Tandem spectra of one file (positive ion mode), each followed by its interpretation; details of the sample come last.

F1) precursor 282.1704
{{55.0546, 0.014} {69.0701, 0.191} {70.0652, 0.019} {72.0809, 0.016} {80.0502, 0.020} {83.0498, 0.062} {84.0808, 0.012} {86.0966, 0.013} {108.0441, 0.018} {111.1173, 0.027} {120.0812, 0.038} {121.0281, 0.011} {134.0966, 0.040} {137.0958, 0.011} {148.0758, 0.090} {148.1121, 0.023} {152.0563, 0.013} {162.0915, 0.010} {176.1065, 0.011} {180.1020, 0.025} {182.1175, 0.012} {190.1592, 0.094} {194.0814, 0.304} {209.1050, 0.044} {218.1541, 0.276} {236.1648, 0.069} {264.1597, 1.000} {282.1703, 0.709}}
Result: Ion C15H24NO4+, likely [M+H]+ of C15H23NO4; structure open. Confidence 0.95. CE 27.5.
Fragment ions: 282.1703: C15H24NO4+ (precursor); 264.1597: C15H22NO3+ (loss of H2O); 236.1648: C14H22NO2+ (loss of CH2O2); 218.1541: C14H20NO+ (loss of CH2O2 + H2O); 194.0814: C10H12NO3+ (loss of C5H12O); 190.1592: C13H20N+ (loss of C2H4O4); 148.0758: C9H10NO+; 134.0966: C9H12N+; 83.0498: C5H7O+; 69.0701: C5H9+

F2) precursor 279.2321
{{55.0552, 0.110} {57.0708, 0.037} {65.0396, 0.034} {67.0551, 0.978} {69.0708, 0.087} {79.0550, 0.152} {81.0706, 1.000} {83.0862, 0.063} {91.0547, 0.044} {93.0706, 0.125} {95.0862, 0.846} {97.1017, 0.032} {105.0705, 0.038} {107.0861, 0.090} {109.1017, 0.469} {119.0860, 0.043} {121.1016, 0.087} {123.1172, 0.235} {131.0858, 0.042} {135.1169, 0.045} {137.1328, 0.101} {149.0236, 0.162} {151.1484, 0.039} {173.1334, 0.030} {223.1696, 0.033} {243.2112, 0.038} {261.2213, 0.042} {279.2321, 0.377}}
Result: The ion is C18H31O2+. Confidence 1.00. CE 27.5.
Fragment ions: 279.2321: C18H31O2+ (precursor); 261.2213: C18H29O+ (loss of H2O); 137.1328: C10H17+; 135.1169: C10H15+; 131.0858: C10H11+; 123.1172: C9H15+; 121.1016: C9H13+; 119.0860: C9H11+; 109.1017: C8H13+; 107.0861: C8H11+; 95.0862: C7H11+; 93.0706: C7H9+; 91.0547: C7H7+; 83.0862: C6H11+; 81.0706: C6H9+; 79.0550: C6H7+; 69.0708: C5H9+; 67.0551: C5H7+; 55.0552: C4H7+

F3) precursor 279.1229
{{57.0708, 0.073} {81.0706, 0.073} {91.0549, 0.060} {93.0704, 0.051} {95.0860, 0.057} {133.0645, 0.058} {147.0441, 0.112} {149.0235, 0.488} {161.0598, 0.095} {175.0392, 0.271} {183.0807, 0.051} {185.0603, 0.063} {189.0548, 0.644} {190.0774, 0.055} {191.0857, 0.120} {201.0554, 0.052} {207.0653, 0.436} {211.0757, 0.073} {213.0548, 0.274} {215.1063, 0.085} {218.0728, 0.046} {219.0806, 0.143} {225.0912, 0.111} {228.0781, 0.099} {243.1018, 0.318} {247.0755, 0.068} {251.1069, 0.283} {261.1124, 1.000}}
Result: Ion C15H19O5+, likely [M+H]+ of C15H18O5; structure open. Confidence 0.96. CE 27.5.
Fragment ions: 261.1124: C15H17O4+ (loss of H2O); 243.1018: C15H15O3+ (loss of 2 H2O); 225.0912: C15H13O2+ (loss of 3 H2O); 215.1063: C14H15O2+ (loss of CH2O2 + H2O); 213.0548: C13H9O3+ (loss of C2H10O2); 211.0757: C14H11O2+ (loss of CH8O3); 207.0653: C11H11O4+ (loss of C4H8O); 201.0554: C12H9O3+ (loss of C3H10O2); 189.0548: C11H9O3+ (loss of C4H10O2); 185.0603: C12H9O2+ (loss of C3H10O3); 183.0807: C13H11O+ (loss of C2H8O4); 175.0392: C10H7O3+; 161.0598: C10H9O2+; 149.0235: C8H5O3+; 147.0441: C9H7O2+; 133.0645: C9H9O+; 95.0860: C7H11+; 93.0704: C7H9+; 91.0549: C7H7+; 81.0706: C6H9+; 57.0708: C4H9+

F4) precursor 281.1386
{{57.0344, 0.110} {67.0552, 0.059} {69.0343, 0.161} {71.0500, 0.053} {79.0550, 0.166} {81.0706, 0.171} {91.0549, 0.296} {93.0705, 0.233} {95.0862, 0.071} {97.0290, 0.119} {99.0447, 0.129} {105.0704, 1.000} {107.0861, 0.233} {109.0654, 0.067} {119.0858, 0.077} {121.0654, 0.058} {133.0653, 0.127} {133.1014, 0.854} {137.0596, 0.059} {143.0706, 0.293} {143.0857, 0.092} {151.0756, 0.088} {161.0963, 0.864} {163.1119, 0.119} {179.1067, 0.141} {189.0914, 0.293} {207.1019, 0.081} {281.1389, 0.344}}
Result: The ion is C15H21O5+. Confidence 1.00. CE 27.5.
Fragment ions: 281.1389: C15H21O5+ (precursor); 207.1019: C12H15O3+ (loss of C3H6O2); 189.0914: C12H13O2+ (loss of C3H8O3); 179.1067: C11H15O2+; 163.1119: C11H15O+; 161.0963: C11H13O+; 151.0756: C9H11O2+; 143.0857: C11H11+; 143.0706: C7H11O3+; 137.0596: C8H9O2+; 133.1014: C10H13+; 133.0653: C9H9O+; 121.0654: C8H9O+; 119.0858: C9H11+; 109.0654: C7H9O+; 107.0861: C8H11+; 105.0704: C8H9+; 99.0447: C5H7O2+; 97.0290: C5H5O2+; 95.0862: C7H11+; 93.0705: C7H9+; 91.0549: C7H7+; 81.0706: C6H9+; 79.0550: C6H7+; 71.0500: C4H7O+; 69.0343: C4H5O+; 67.0552: C5H7+; 57.0344: C3H5O+

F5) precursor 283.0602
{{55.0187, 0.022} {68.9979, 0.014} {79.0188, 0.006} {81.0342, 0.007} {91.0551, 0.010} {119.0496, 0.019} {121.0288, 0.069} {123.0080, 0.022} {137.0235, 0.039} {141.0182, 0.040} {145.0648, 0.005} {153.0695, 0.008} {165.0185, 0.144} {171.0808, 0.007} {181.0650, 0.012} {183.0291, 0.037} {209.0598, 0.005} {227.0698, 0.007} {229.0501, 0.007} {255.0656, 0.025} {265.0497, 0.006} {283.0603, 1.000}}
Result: Ion formula probably C16H11O5+. Confidence 0.68. CE 27.5.
Fragment ions: 283.0603: C16H11O5+ (precursor); 265.0497: C16H9O4+ (loss of H2O); 255.0656: C15H11O4+ (loss of CO); 229.0501: C13H9O4+ (loss of C3H2O); 227.0698: C14H11O3+ (loss of C2O2); 183.0291: C8H7O5+; 181.0650: C13H9O+; 165.0185: C8H5O4+; 153.0695: C12H9+; 141.0182: C6H5O4+; 137.0235: C7H5O3+; 121.0288: C7H5O2+; 119.0496: C8H7O+; 81.0342: C5H5O+; 79.0188: C5H3O+; 68.9979: C3HO2+; 55.0187: C3H3O+

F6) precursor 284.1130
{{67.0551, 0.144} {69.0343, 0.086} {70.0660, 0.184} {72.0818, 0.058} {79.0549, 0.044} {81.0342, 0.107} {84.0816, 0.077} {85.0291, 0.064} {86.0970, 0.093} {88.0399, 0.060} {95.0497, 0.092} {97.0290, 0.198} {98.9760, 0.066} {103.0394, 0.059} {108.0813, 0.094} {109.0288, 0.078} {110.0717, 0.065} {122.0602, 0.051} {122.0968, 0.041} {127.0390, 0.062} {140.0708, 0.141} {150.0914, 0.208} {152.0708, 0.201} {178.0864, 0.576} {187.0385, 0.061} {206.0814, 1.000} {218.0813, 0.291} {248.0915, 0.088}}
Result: The ion is C13H18NO6+. Confidence 0.98. CE 27.5.
Fragment ions: 248.0915: C13H14NO4+ (loss of 2 H2O); 218.0813: C12H12NO3+ (loss of CH6O3); 206.0814: C11H12NO3+ (loss of C2H6O3); 187.0385: C11H7O3+ (loss of C2H11NO3); 178.0864: C10H12NO2+; 152.0708: C8H10NO2+; 150.0914: C9H12NO+; 140.0708: C7H10NO2+; 127.0390: C6H7O3+; 122.0968: C8H12N+; 122.0602: C7H8NO+; 109.0288: C6H5O2+; 108.0813: C7H10N+; 103.0394: C4H7O3+; 97.0290: C5H5O2+; 95.0497: C6H7O+; 88.0399: C3H6NO2+; 86.0970: C5H12N+; 85.0291: C4H5O2+; 84.0816: C5H10N+; 81.0342: C5H5O+; 79.0549: C6H7+; 72.0818: C4H10N+; 70.0660: C4H8N+; 69.0343: C4H5O+; 67.0551: C5H7+

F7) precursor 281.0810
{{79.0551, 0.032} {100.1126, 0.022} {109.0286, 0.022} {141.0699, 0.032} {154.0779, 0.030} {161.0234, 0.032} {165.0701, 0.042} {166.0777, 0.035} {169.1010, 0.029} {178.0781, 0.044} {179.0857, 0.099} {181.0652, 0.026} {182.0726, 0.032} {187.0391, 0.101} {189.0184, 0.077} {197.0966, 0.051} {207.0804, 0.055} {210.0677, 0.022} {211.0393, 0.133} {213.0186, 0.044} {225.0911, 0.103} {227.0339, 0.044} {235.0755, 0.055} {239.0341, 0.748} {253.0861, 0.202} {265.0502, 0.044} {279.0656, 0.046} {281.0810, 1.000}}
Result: The ion is C17H13O4+. Confidence 0.98. CE 27.5.
Fragment ions: 281.0810: C17H13O4+ (precursor); 265.0502: C16H9O4+ (loss of CH4); 253.0861: C16H13O3+ (loss of CO); 235.0755: C16H11O2+ (loss of CH2O2); 227.0339: C13H7O4+ (loss of C4H6); 225.0911: C15H13O2+ (loss of C2O2); 211.0393: C13H7O3+ (loss of C4H6O); 207.0804: C15H11O+ (loss of C2H2O3); 197.0966: C14H13O+ (loss of C3O3); 187.0391: C11H7O3+ (loss of C6H6O); 179.0857: C14H11+; 165.0701: C13H9+; 161.0234: C9H5O3+; 141.0699: C11H9+; 79.0551: C6H7+

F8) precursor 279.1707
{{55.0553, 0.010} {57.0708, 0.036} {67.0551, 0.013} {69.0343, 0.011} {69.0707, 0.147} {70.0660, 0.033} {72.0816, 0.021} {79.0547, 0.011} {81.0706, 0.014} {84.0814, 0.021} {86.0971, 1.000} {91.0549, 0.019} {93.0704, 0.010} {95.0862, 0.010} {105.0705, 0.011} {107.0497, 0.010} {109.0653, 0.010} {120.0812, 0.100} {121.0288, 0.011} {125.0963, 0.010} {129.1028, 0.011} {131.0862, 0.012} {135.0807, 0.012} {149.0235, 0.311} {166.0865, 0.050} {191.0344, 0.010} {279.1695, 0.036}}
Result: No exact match. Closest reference: Valylphenylalanine, CC(C)C(N)C(=O)NC(Cc1ccccc1)C(=O)O ([M+H]+ 265.1547), shifted by +14.0157 (+CH2). Likely C15H22N2O3, observed as [M+H]+. The link is tentative. CE 27.5.
Fragment ions: 279.1695: C15H23N2O3+ (precursor); 166.0865: C9H12NO2+; 120.0812: C8H10N+; 109.0653: C7H9O+; 107.0497: C7H7O+; 105.0705: C8H9+; 93.0704: C7H9+; 91.0549: C7H7+; 86.0971: C5H12N+; 79.0547: C6H7+; 72.0816: C4H10N+; 69.0707: C5H9+; 55.0553: C4H7+

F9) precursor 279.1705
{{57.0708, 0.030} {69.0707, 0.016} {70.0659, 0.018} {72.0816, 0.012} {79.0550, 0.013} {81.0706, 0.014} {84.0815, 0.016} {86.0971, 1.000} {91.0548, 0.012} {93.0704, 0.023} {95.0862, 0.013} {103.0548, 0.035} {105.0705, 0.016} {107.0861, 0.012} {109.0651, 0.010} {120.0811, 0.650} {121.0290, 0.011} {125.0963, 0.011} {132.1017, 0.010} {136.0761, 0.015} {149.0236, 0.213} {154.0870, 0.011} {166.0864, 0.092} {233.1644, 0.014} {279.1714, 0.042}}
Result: [M+H]+ of H-Leu-Phe-OH (C15H22N2O3); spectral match. CC(C)CC(N)C(=O)NC(Cc1ccccc1)C(=O)O Regioisomers cannot be ruled out by MS2. CE 27.5.
Fragment ions: 279.1714: C15H23N2O3+ (precursor); 166.0864: C9H12NO2+; 149.0236: C8H5O3+; 136.0761: C8H10NO+; 132.1017: C6H14NO2+; 120.0811: C8H10N+; 95.0862: C7H11+; 93.0704: C7H9+; 86.0971: C5H12N+; 84.0815: C5H10N+; 81.0706: C6H9+; 72.0816: C4H10N+; 70.0659: C4H8N+; 69.0707: C5H9+

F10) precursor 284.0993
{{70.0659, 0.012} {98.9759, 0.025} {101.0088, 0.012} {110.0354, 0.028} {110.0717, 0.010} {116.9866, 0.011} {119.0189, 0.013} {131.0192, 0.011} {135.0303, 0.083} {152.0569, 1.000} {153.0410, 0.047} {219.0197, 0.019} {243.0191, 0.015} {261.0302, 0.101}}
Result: Ion C10H14N5O5+, likely [M+H]+ of C10H13N5O5; structure open. Confidence 0.99. CE 27.5.
Fragment ions: 153.0410: C5H5N4O2+; 152.0569: C5H6N5O+; 135.0303: C5H3N4O+
Structure candidates for C10H13N5O5 [M+H]+, most likely first: 0.43 Guanosine, Nc1nc2c(ncn2C2OC(CO)C(O)C2O)c(=O)[nH]1; 0.57 not listed

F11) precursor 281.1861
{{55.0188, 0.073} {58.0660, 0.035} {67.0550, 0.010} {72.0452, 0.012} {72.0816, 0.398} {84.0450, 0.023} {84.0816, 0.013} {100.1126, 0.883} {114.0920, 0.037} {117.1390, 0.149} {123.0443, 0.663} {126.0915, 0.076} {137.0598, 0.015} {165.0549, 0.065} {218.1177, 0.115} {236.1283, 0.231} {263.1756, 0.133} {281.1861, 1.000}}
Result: Ion C15H25N2O3+, likely [M+H]+ of C15H24N2O3; structure open. Confidence 0.93. CE 27.5.
Fragment ions: 281.1861: C15H25N2O3+ (precursor); 263.1756: C15H23N2O2+ (loss of H2O); 236.1283: C13H18NO3+ (loss of C2H7N); 218.1177: C13H16NO2+ (loss of C2H9NO); 165.0549: C9H9O3+; 126.0915: C7H12NO+; 123.0443: C7H7O2+; 117.1390: C6H17N2+; 114.0920: C6H12NO+; 100.1126: C6H14N+; 72.0816: C4H10N+; 55.0188: C3H3O+

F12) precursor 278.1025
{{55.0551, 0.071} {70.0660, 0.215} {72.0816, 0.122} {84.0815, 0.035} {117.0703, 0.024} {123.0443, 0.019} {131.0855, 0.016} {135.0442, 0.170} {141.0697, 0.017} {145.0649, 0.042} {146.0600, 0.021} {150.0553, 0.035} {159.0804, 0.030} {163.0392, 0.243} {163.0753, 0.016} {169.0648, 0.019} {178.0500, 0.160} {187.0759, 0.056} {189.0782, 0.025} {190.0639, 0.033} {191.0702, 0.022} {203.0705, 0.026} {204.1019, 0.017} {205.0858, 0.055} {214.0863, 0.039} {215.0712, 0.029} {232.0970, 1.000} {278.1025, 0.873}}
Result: The ion is C14H16NO5+. Confidence 0.99. CE 27.5.
Fragment ions: 278.1025: C14H16NO5+ (precursor); 232.0970: C13H14NO3+ (loss of CH2O2); 205.0858: C12H13O3+ (loss of C2H3NO2); 187.0759: C12H11O2+ (loss of C2H5NO3); 178.0500: C9H8NO3+; 163.0392: C9H7O3+; 145.0649: C10H9O+; 135.0442: C8H7O2+; 72.0816: C4H10N+; 70.0660: C4H8N+; 55.0551: C4H7+

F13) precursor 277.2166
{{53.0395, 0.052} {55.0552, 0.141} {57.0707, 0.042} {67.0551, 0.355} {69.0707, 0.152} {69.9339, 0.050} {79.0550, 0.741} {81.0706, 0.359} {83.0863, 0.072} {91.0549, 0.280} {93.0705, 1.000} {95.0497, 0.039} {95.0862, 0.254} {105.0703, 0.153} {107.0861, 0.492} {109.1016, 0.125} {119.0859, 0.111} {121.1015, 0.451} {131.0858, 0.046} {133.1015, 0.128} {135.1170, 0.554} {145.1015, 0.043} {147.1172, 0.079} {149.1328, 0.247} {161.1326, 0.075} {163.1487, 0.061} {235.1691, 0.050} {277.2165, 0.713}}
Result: The ion is C18H29O2+. Confidence 1.00. CE 27.5.
Fragment ions: 277.2165: C18H29O2+ (precursor); 235.1691: C15H23O2+ (loss of C3H6); 163.1487: C12H19+; 161.1326: C12H17+; 149.1328: C11H17+; 147.1172: C11H15+; 145.1015: C11H13+; 135.1170: C10H15+; 133.1015: C10H13+; 131.0858: C10H11+; 121.1015: C9H13+; 119.0859: C9H11+; 109.1016: C8H13+; 107.0861: C8H11+; 105.0703: C8H9+; 95.0862: C7H11+; 93.0705: C7H9+; 91.0549: C7H7+; 83.0863: C6H11+; 81.0706: C6H9+; 79.0550: C6H7+; 69.0707: C5H9+; 67.0551: C5H7+; 57.0707: C4H9+; 55.0552: C4H7+; 53.0395: C4H5+

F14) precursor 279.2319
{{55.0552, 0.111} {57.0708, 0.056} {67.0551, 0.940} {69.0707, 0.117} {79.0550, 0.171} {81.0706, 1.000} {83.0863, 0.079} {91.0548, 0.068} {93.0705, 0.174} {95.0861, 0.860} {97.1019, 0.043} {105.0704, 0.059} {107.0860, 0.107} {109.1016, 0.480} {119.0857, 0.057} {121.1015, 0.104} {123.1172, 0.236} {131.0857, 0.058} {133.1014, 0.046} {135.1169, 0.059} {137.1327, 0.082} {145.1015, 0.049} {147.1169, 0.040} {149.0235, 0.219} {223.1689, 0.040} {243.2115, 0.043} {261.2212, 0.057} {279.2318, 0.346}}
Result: The ion is C18H31O2+. Confidence 1.00. CE 27.5.
Fragment ions: 279.2318: C18H31O2+ (precursor); 261.2212: C18H29O+ (loss of H2O); 243.2115: C18H27+ (loss of 2 H2O); 223.1689: C14H23O2+ (loss of C4H8); 147.1169: C11H15+; 145.1015: C11H13+; 137.1327: C10H17+; 135.1169: C10H15+; 133.1014: C10H13+; 131.0857: C10H11+; 123.1172: C9H15+; 121.1015: C9H13+; 119.0857: C9H11+; 109.1016: C8H13+; 107.0860: C8H11+; 105.0704: C8H9+; 97.1019: C7H13+; 95.0861: C7H11+; 93.0705: C7H9+; 91.0548: C7H7+; 83.0863: C6H11+; 81.0706: C6H9+; 79.0550: C6H7+; 69.0707: C5H9+; 67.0551: C5H7+; 57.0708: C4H9+; 55.0552: C4H7+

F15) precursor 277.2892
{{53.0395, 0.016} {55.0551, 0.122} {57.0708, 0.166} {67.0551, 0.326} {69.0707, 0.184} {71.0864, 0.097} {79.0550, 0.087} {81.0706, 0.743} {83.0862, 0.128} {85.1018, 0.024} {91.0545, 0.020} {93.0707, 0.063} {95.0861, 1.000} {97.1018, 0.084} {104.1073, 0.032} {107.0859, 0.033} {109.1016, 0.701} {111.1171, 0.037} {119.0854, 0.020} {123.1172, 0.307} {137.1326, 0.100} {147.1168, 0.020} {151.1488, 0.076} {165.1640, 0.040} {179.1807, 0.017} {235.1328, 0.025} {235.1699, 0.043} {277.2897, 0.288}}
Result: The ion is C20H37+. Confidence 1.00. CE 27.5.
Fragment ions: 277.2897: C20H37+ (precursor); 165.1640: C12H21+; 151.1488: C11H19+; 137.1326: C10H17+; 123.1172: C9H15+; 109.1016: C8H13+; 97.1018: C7H13+; 95.0861: C7H11+; 93.0707: C7H9+; 83.0862: C6H11+; 81.0706: C6H9+; 79.0550: C6H7+; 71.0864: C5H11+; 69.0707: C5H9+; 67.0551: C5H7+; 57.0708: C4H9+; 55.0551: C4H7+
Structure candidates for C20H38O [M+H-H2O]+, most likely first: 0.07 3,11,15-trimethyl-7-methylidenehexadec-2-en-1-ol, C=C(CCCC(C)=CCO)CCCC(C)CCCC(C)C; 0.04 3,7,11,15-tetramethylhexadec-1-yn-3-ol, C#CC(C)(O)CCCC(C)CCCC(C)CCCC(C)C; 0.04 2,6,11,15-tetramethylhexadeca-2,6-dien-8-ol, CC(C)=CCCC(C)=CC(O)CCC(C)CCCC(C)C; 0.85 not listed

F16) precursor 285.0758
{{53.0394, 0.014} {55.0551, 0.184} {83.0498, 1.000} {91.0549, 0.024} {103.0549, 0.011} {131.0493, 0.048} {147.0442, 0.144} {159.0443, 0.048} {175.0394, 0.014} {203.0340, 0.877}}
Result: Ion C16H13O5+, likely [M+H]+ of C16H12O5; structure open. Likely class: Coumarins and derivatives. Confidence 1.00. CE 27.5.
Fragment ions: 203.0340: C11H7O4+ (loss of C5H6O); 159.0443: C10H7O2+; 147.0442: C9H7O2+; 131.0493: C9H7O+; 83.0498: C5H7O+; 55.0551: C4H7+
Structure candidates for C16H12O5 [M+H]+, most likely first: 0.21 CC(C)=CC(=O)Oc1c2ccoc2cc2oc(=O)ccc12 (in silico); 0.79 not listed

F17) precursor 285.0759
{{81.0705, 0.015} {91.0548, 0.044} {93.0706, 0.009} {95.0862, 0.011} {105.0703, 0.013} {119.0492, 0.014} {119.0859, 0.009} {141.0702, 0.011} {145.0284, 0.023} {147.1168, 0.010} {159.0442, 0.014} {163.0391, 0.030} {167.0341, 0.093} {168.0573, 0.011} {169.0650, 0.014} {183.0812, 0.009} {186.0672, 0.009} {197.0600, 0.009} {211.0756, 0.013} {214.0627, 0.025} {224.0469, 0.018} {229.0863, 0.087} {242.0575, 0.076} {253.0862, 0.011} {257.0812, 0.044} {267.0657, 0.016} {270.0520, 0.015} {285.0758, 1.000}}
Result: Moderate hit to Prunetin, Oc1ccc(-c2coc3cc(OC)cc(O)c3c2=O)cc1; C16H12O5 as [M+H]+. The formula is firmer than the structure. CE 27.5.
Fragment ions: 285.0758: C16H13O5+ (precursor); 270.0520: C15H10O5+•; 267.0657: C16H11O4+ (loss of H2O); 257.0812: C15H13O4+ (loss of CO); 242.0575: C14H10O4+•; 229.0863: C14H13O3+ (loss of C2O2); 224.0469: C14H8O3+•; 214.0627: C13H10O3+•; 211.0756: C14H11O2+ (loss of C2H2O3); 197.0600: C13H9O2+ (loss of C3H4O3); 183.0812: C13H11O+; 169.0650: C12H9O+; 168.0573: C12H8O+•; 167.0341: C8H7O4+; 163.0391: C9H7O3+; 159.0442: C10H7O2+; 145.0284: C9H5O2+; 141.0702: C11H9+; 119.0492: C8H7O+; 91.0548: C7H7+

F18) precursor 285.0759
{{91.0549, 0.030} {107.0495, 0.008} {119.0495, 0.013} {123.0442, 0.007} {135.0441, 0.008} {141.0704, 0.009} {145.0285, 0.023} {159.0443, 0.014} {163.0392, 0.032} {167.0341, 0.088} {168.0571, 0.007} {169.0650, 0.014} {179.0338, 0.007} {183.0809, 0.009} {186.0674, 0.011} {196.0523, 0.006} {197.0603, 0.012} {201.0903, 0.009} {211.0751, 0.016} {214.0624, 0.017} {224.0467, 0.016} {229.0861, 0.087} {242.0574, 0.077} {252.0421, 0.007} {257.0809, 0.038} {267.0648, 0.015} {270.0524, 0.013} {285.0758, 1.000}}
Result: Level 2: Prunetin | C16H12O5 | [M+H]+ | Oc1ccc(-c2coc3cc(OC)cc(O)c3c2=O)cc1. CE 27.5.
Fragment ions: 285.0758: C16H13O5+ (precursor); 270.0524: C15H10O5+•; 267.0648: C16H11O4+ (loss of H2O); 257.0809: C15H13O4+ (loss of CO); 242.0574: C14H10O4+•; 229.0861: C14H13O3+ (loss of C2O2); 224.0467: C14H8O3+•; 214.0624: C13H10O3+•; 211.0751: C14H11O2+ (loss of C2H2O3); 197.0603: C13H9O2+ (loss of C3H4O3); 186.0674: C12H10O2+•; 183.0809: C13H11O+; 169.0650: C12H9O+; 167.0341: C8H7O4+; 163.0392: C9H7O3+; 159.0443: C10H7O2+; 145.0285: C9H5O2+; 141.0704: C11H9+; 135.0441: C8H7O2+; 123.0442: C7H7O2+; 119.0495: C8H7O+; 107.0495: C7H7O+; 91.0549: C7H7+

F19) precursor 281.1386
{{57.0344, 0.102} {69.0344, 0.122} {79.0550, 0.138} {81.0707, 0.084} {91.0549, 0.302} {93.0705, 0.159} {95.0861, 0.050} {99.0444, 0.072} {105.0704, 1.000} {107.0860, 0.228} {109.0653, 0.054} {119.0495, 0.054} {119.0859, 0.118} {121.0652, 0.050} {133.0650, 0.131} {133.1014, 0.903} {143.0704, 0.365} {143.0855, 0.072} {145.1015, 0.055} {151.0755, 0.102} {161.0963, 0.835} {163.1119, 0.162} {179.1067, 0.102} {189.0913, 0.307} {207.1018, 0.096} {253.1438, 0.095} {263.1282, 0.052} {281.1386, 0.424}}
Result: The ion is C15H21O5+. Confidence 1.00. CE 27.5.
Fragment ions: 281.1386: C15H21O5+ (precursor); 263.1282: C15H19O4+ (loss of H2O); 253.1438: C14H21O4+ (loss of CO); 207.1018: C12H15O3+ (loss of C3H6O2); 189.0913: C12H13O2+ (loss of C3H8O3); 179.1067: C11H15O2+; 163.1119: C11H15O+; 161.0963: C11H13O+; 151.0755: C9H11O2+; 145.1015: C11H13+; 143.0855: C11H11+; 143.0704: C7H11O3+; 133.1014: C10H13+; 133.0650: C9H9O+; 121.0652: C8H9O+; 119.0859: C9H11+; 119.0495: C8H7O+; 109.0653: C7H9O+; 107.0860: C8H11+; 105.0704: C8H9+; 99.0444: C5H7O2+; 95.0861: C7H11+; 93.0705: C7H9+; 91.0549: C7H7+; 81.0707: C6H9+; 79.0550: C6H7+; 69.0344: C4H5O+; 57.0344: C3H5O+

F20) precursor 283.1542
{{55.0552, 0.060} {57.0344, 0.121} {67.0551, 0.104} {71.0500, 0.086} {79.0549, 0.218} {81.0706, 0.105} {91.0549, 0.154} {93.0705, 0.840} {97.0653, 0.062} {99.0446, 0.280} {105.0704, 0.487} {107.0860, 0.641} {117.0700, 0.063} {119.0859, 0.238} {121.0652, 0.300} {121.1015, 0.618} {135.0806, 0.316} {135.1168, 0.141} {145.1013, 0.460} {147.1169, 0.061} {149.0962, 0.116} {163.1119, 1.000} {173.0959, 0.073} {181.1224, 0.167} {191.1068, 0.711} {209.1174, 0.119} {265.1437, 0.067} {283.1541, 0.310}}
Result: Ion C15H23O5+, likely [M+H]+ of C15H22O5; structure open. Confidence 0.75. CE 27.5.
Fragment ions: 283.1541: C15H23O5+ (precursor); 265.1437: C15H21O4+ (loss of H2O); 209.1174: C12H17O3+ (loss of C3H6O2); 191.1068: C12H15O2+ (loss of C3H8O3); 181.1224: C11H17O2+; 173.0959: C12H13O+; 163.1119: C11H15O+; 149.0962: C10H13O+; 147.1169: C11H15+; 145.1013: C11H13+; 135.1168: C10H15+; 135.0806: C9H11O+; 121.1015: C9H13+; 121.0652: C8H9O+; 119.0859: C9H11+; 117.0700: C9H9+; 107.0860: C8H11+; 105.0704: C8H9+; 99.0446: C5H7O2+; 97.0653: C6H9O+; 93.0705: C7H9+; 91.0549: C7H7+; 81.0706: C6H9+; 79.0549: C6H7+; 71.0500: C4H7O+; 67.0551: C5H7+; 57.0344: C3H5O+; 55.0552: C4H7+

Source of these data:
Species named by the depositors: Ficus carica
Acquired on: Q Exactive
Project: Reference metabolome of Ficus carica, several tissues, redundant spectra removed
